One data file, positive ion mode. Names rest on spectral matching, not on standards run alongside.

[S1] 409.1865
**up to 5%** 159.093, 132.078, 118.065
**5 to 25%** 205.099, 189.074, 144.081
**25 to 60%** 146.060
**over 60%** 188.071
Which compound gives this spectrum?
Fragments: 205.099 C11H13N2O2+, 188.071 C11H10NO2+, 146.060 C9H8NO+, 144.081 C10H10N+. Composition C22H25N4O4+; not identified further. Estimated probability 0.99. It comes off at 1.8 min.
Possible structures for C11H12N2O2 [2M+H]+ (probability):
- Tryptophan, NC(Cc1c[nH]c2ccccc12)C(=O)O (30%)
- other (70%)

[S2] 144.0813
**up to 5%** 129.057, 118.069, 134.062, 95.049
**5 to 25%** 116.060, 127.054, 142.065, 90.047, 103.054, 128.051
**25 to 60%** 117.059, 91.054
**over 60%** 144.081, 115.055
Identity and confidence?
Peaks explained: 127.054 C10H7+, 115.055 C9H7+, 103.054 C8H7+, 91.054 C7H7+. Composition C10H10N+; not identified further. Likely class: Indoles and derivatives. Estimated probability 1.00. It comes off at 2.1 min.

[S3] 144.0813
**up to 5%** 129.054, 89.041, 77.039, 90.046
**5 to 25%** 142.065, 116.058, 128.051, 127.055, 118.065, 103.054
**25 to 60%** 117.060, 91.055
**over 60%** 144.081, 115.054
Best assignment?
Fragments: 128.051 C9H6N+, 127.055 C10H7+, 115.054 C9H7+, 103.054 C8H7+, 91.055 C7H7+, 77.039 C6H5+. Composition C10H10N+; not identified further. Likely class: Indoles and derivatives. Estimated probability 1.00. It comes off at 2.3 min.

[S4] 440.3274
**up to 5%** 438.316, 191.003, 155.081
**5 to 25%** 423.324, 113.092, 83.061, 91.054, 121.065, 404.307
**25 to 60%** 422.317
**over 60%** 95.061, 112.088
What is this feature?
Composition C27H42N3O2+; not identified further. Estimated probability 0.99. It comes off at 5.8 min.
Possible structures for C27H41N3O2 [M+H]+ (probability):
- CC(C(=O)NCCc1cnc[nH]1)C1CCC2C3CC=C4CC(O)CCC4(C)C3CCC12C (in silico) (10%)
- other (90%)

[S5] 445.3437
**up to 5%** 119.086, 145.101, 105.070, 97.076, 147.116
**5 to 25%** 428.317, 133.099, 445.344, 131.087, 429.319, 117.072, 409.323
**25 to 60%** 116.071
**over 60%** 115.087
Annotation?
C27H44N2O3, seen as [M+H]+: FA 22:5 amide of ornithine. It comes off at 6.4 min.

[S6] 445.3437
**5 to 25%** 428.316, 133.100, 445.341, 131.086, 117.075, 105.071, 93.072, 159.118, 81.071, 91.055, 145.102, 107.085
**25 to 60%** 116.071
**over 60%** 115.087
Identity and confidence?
C27H44N2O3, seen as [M+H]+: FA 22:5 amide of ornithine. The chain is known only by its carbons and double bonds. It comes off at 6.5 min.

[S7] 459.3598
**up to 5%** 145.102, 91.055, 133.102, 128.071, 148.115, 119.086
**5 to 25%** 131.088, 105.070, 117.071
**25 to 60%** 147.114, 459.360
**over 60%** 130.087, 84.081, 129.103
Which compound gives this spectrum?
Composition C28H47N2O3+; not identified further. Likely class: Carboxylic acids and derivatives. Estimated probability 0.99. It comes off at 6.5 min.

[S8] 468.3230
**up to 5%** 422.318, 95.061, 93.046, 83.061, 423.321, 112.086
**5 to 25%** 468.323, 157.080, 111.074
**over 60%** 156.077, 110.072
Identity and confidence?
The precursor loses CH2O2 (formic acid (or H2O + CO)) to 422.318. C28H41N3O3, seen as [M+H]+: *NC(Cc1ncc[nH]1)C(=O)O with * = one 22:5 acyl chain. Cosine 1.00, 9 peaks. It comes off at 6.5 min.

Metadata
Instrument: maXis
Preparation in this study: Fatty acids chemically coupled to amines; crude mixtures analysed by LC-MS/MS on a Bruker maXis Q-ToF in positive mode, Kinetex polar C18 column, water/acetonitrile with 0.1% formic acid gradient.
Method: LC-MS/MS positive mode, maXis Q-ToF
Run type: standard
Material: synthetic N-acyl amide mixture from C22:5 fatty acid
Study: Synthetic mixtures of acyl amides
Accession: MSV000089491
